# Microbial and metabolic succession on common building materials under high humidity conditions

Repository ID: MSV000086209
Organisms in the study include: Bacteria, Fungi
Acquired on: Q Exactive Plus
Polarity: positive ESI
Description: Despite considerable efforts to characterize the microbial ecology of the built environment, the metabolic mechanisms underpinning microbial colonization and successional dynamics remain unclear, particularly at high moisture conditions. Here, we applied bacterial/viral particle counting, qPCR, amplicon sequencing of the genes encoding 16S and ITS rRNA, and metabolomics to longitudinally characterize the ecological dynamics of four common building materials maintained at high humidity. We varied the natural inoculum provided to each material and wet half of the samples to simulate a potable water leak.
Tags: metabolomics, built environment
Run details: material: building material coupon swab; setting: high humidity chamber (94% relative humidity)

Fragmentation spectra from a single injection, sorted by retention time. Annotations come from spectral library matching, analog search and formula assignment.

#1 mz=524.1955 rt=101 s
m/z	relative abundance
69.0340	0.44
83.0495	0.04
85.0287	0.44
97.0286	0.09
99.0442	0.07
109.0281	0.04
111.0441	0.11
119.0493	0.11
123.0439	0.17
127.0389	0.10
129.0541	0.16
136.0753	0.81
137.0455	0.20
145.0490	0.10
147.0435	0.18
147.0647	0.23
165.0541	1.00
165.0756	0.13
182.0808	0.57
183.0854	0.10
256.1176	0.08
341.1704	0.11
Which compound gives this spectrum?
Formula only (level 4): ion C21H34NO14+; adduct uncertain.
Annotated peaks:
  m/z 256.1176 C12H18NO5+
  m/z 182.0808 C9H12NO3+
  m/z 165.0756 C6H13O5+
  m/z 165.0541 C9H9O3+
  m/z 147.0647 C6H11O4+
  m/z 147.0435 C9H7O2+
  m/z 145.0490 C6H9O4+
  m/z 129.0541 C6H9O3+
  m/z 127.0389 C6H7O3+
  m/z 123.0439 C7H7O2+
  m/z 119.0493 C8H7O+
  m/z 111.0441 C6H7O2+
  m/z 109.0281 C6H5O2+
  m/z 99.0442 C5H7O2+
  m/z 97.0286 C5H5O2+
  m/z 85.0287 C4H5O2+
  m/z 83.0495 C5H7O+
  m/z 69.0340 C4H5O+

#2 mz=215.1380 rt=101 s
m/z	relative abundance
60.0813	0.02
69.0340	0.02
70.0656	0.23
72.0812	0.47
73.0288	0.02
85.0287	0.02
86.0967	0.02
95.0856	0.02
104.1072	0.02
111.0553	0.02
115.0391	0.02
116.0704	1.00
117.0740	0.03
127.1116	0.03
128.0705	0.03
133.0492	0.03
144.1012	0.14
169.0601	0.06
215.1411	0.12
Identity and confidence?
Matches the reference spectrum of Valylproline. Formula C10H18N2O3, ion [M+H]+, structure CC(C)C(N)C(=O)N1CCCC1C(=O)O.
Annotated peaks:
  m/z 215.1411 C10H19N2O3+ (precursor)
  m/z 116.0704 C5H10NO2+
  m/z 86.0967 C5H12N+
  m/z 72.0812 C4H10N+ valine immonium
  m/z 70.0656 C4H8N+ pyrrolinium (proline/pyrrolidine immonium)

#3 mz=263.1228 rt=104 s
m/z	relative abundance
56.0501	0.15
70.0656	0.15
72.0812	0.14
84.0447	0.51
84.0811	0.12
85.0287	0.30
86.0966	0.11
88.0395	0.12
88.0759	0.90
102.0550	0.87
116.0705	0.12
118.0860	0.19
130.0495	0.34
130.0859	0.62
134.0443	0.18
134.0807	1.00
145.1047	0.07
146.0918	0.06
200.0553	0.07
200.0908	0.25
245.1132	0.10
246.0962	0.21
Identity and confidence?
Likely formula C10H18N2O6 ([M+H]+, ion C10H19N2O6+). Estimated probability 0.95.
Annotated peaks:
  m/z 246.0962 C10H16NO6+
  m/z 245.1132 C10H17N2O5+
  m/z 200.0908 C9H14NO4+
  m/z 200.0553 C8H10NO5+
  m/z 134.0807 C5H12NO3+
  m/z 134.0443 C4H8NO4+
  m/z 130.0859 C6H12NO2+
  m/z 130.0495 C5H8NO3+
  m/z 118.0860 C5H12NO2+
  m/z 116.0705 C5H10NO2+
  m/z 102.0550 C4H8NO2+
  m/z 88.0759 C4H10NO+
  m/z 88.0395 C3H6NO2+
  m/z 86.0966 C5H12N+
  m/z 85.0287 C4H5O2+
  m/z 84.0811 C5H10N+
  m/z 84.0447 C4H6NO+
  m/z 72.0812 C4H10N+
  m/z 70.0656 C4H8N+
  m/z 56.0501 C3H6N+
Possible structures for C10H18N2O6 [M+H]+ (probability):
  COCCC(NC(=O)CCC(N)C(=O)O)C(=O)O (in silico) 21%
  none of these 79%

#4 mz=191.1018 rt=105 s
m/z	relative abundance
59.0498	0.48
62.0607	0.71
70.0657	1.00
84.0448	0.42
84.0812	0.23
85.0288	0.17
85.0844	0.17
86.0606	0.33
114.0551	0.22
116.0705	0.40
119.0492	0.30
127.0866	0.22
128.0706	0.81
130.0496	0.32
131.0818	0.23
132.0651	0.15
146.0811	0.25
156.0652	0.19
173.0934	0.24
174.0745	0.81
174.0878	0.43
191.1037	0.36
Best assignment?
Likely formula C7H14N2O4 ([M+H]+, ion C7H15N2O4+). Class: Carboxylic acids and derivatives. Estimated probability 0.94.
Annotated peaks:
  m/z 191.1037 C7H15N2O4+ (precursor)
  m/z 156.0652 C7H10NO3+
  m/z 146.0811 C6H12NO3+
  m/z 132.0651 C5H10NO3+
  m/z 131.0818 C5H11N2O2+
  m/z 130.0496 C5H8NO3+
  m/z 128.0706 C6H10NO2+
  m/z 127.0866 C6H11N2O+
  m/z 116.0705 C5H10NO2+
  m/z 114.0551 C5H8NO2+
  m/z 86.0606 C4H8NO+
  m/z 85.0288 C4H5O2+
  m/z 84.0812 C5H10N+
  m/z 84.0448 C4H6NO+
  m/z 70.0657 C4H8N+
  m/z 62.0607 C2H8NO+
  m/z 59.0498 C3H7O+
Possible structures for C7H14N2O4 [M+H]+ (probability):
  n5-(2-hydroxyethyl)-l-glutamine, NC(CCC(=O)NCCO)C(=O)O 7%
  2-amino-5-(2-aminoethoxy)-5-oxopentanoic acid, NCCOC(=O)CCC(N)C(=O)O 6%
  none of these 87%

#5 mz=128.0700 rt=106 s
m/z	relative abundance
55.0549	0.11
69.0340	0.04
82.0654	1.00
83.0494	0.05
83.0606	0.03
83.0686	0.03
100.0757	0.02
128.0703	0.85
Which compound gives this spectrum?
The ion is C6H10NO2+. Estimated probability 1.00.
Annotated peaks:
  m/z 128.0703 C6H10NO2+ (precursor)
  m/z 83.0494 C5H7O+
  m/z 82.0654 C5H8N+
  m/z 69.0340 C4H5O+
  m/z 55.0549 C4H7+

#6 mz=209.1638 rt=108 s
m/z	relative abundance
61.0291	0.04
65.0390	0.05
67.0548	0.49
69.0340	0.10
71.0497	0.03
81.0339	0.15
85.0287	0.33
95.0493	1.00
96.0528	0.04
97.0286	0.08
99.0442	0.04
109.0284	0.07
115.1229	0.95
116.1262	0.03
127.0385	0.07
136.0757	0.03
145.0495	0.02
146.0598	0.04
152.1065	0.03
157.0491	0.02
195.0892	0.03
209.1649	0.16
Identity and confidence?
Likely formula C12H20N2O ([M+H]+, ion C12H21N2O+). Estimated probability 0.95.
Annotated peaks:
  m/z 209.1649 C12H21N2O+ (precursor)
  m/z 115.1229 C6H15N2+
  m/z 95.0493 C6H7O+
  m/z 81.0339 C5H5O+
  m/z 69.0340 C4H5O+
  m/z 67.0548 C5H7+
  m/z 65.0390 C5H5+
Possible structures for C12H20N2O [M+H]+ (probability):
  1-(2,6-dimethylpiperazin-1-yl)hexa-2,4-dien-1-one, CC=CC=CC(=O)N1C(C)CNCC1C 14%
  1-[(2R,5S)-2,5-dimethylpiperazin-1-yl]hexa-2,4-dien-1-one, CC=CC=CC(=O)N1CC(C)NCC1C 11%
  1-(3,5-dimethylpiperazin-1-yl)hexa-2,4-dien-1-one, CC=CC=CC(=O)N1CC(C)NC(C)C1 4%
  none of these 71%

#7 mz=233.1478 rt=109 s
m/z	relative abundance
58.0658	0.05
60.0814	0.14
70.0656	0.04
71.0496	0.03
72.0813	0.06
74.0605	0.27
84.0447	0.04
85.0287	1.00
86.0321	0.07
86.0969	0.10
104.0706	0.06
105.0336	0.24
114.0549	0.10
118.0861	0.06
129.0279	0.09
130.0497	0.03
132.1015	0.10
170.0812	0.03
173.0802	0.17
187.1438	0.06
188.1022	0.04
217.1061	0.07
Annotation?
Likely formula C10H20N2O4 ([M+H]+, ion C10H21N2O4+). Estimated probability 0.95.
Annotated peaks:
  m/z 187.1438 C9H19N2O2+
  m/z 173.0802 C8H13O4+
  m/z 132.1015 C6H14NO2+
  m/z 118.0861 C5H12NO2+
  m/z 114.0549 C5H8NO2+
  m/z 105.0336 C7H5O+
  m/z 104.0706 C4H10NO2+
  m/z 86.0969 C5H12N+
  m/z 85.0287 C4H5O2+
  m/z 74.0605 C3H8NO+
  m/z 72.0813 C4H10N+
  m/z 70.0656 C4H8N+
  m/z 60.0814 C3H10N+
  m/z 58.0658 C3H8N+

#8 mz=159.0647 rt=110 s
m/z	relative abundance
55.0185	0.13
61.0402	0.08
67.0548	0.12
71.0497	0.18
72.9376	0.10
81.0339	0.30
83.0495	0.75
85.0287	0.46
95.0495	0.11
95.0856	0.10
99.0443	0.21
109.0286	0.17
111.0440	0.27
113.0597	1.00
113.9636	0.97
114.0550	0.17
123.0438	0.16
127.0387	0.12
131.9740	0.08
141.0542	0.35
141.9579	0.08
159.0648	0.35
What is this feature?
Likely formula C7H10O4 ([M+H]+, ion C7H11O4+). Estimated probability 0.97.
Annotated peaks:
  m/z 159.0648 C7H11O4+ (precursor)
  m/z 141.0542 C7H9O3+
  m/z 127.0387 C6H7O3+
  m/z 123.0438 C7H7O2+
  m/z 113.0597 C6H9O2+
  m/z 111.0440 C6H7O2+
  m/z 109.0286 C6H5O2+
  m/z 99.0443 C5H7O2+
  m/z 95.0495 C6H7O+
  m/z 85.0287 C4H5O2+
  m/z 83.0495 C5H7O+
  m/z 81.0339 C5H5O+
  m/z 71.0497 C4H7O+
  m/z 67.0548 C5H7+
  m/z 55.0185 C3H3O+

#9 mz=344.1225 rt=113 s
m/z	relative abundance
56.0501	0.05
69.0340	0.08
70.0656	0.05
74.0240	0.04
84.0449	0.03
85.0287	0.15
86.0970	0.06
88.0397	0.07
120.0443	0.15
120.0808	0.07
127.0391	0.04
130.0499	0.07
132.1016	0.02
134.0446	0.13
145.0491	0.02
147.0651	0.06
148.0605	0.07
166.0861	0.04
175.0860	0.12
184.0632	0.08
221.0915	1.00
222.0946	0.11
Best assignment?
Formula only (level 4): C17H17N3O5, [M+H]+.
Annotated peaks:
  m/z 221.0915 C11H13N2O3+
  m/z 175.0860 C10H11N2O+
  m/z 166.0861 C9H12NO2+
  m/z 148.0605 C5H10NO4+
  m/z 147.0651 C6H11O4+
  m/z 134.0446 C4H8NO4+
  m/z 130.0499 C5H8NO3+
  m/z 127.0391 C6H7O3+
  m/z 120.0808 C8H10N+
  m/z 120.0443 C7H6NO+
  m/z 88.0397 C3H6NO2+
  m/z 86.0970 C5H12N+
  m/z 85.0287 C4H5O2+
  m/z 70.0656 C4H8N+
  m/z 69.0340 C4H5O+
  m/z 56.0501 C3H6N+

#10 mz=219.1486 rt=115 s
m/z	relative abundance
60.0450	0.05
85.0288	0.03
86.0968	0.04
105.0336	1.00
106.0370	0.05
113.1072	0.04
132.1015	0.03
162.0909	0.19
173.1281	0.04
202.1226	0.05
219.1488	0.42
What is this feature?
Likely formula C13H18N2O ([M+H]+, ion C13H19N2O+). Estimated probability 0.98.
Annotated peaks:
  m/z 219.1488 C13H19N2O+ (precursor)
  m/z 202.1226 C13H16NO+
  m/z 162.0909 C10H12NO+
  m/z 105.0336 C7H5O+
  m/z 86.0968 C5H12N+
  m/z 60.0450 C2H6NO+
Possible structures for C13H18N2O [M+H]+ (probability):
  (3,5-dimethylpiperazin-1-yl)-phenylmethanone, CC1CN(C(=O)c2ccccc2)CC(C)N1 7%
  (2,5-dimethylpiperazin-1-yl)-phenylmethanone, CC1CN(C(=O)c2ccccc2)C(C)CN1 4%
  none of these 89%

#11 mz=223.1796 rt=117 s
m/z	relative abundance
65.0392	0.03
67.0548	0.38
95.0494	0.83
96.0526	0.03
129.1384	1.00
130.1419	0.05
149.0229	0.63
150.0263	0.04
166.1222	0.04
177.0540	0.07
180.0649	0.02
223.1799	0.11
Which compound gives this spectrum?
Likely formula C13H22N2O ([M+H]+, ion C13H23N2O+). Estimated probability 0.99.
Annotated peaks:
  m/z 223.1799 C13H23N2O+ (precursor)
  m/z 166.1222 C10H16NO+
  m/z 129.1384 C7H17N2+
  m/z 95.0494 C6H7O+
  m/z 67.0548 C5H7+
Possible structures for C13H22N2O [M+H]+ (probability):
  Nigragillin, CC=CC=CC(=O)N1CC(C)N(C)CC1C 28%
  1-(2,4,6-trimethylpiperazin-1-yl)hexa-2,4-dien-1-one, CC=CC=CC(=O)N1C(C)CN(C)CC1C 10%
  none of these 62%

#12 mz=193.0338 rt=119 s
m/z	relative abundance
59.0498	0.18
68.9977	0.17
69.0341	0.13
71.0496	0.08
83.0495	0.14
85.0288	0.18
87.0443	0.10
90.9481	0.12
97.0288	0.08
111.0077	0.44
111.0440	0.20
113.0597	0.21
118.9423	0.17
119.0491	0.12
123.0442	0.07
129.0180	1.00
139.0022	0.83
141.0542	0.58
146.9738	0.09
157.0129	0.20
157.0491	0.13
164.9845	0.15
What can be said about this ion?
Likely formula C6H8O7 ([M+H]+, ion C6H9O7+). Estimated probability 0.98.
Annotated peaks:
  m/z 157.0129 C6H5O5+
  m/z 129.0180 C5H5O4+
  m/z 111.0077 C5H3O3+
  m/z 97.0288 C5H5O2+
  m/z 87.0443 C4H7O2+
  m/z 85.0288 C4H5O2+
  m/z 71.0496 C4H7O+
  m/z 69.0341 C4H5O+
  m/z 68.9977 C3HO2+
  m/z 59.0498 C3H7O+
Possible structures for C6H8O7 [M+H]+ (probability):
  Citric acid, O=C(O)CC(O)(CC(=O)O)C(=O)O 48%
  2-(dioxiran-3-ylmethyl)-2-hydroxybutanedioic acid, O=C(O)CC(O)(CC1OO1)C(=O)O 6%
  2-[(3R)-3,5,5-trihydroxy-2-oxooxolan-3-yl]acetic acid, O=C(O)CC1(O)CC(O)(O)OC1=O 3%
  none of these 43%
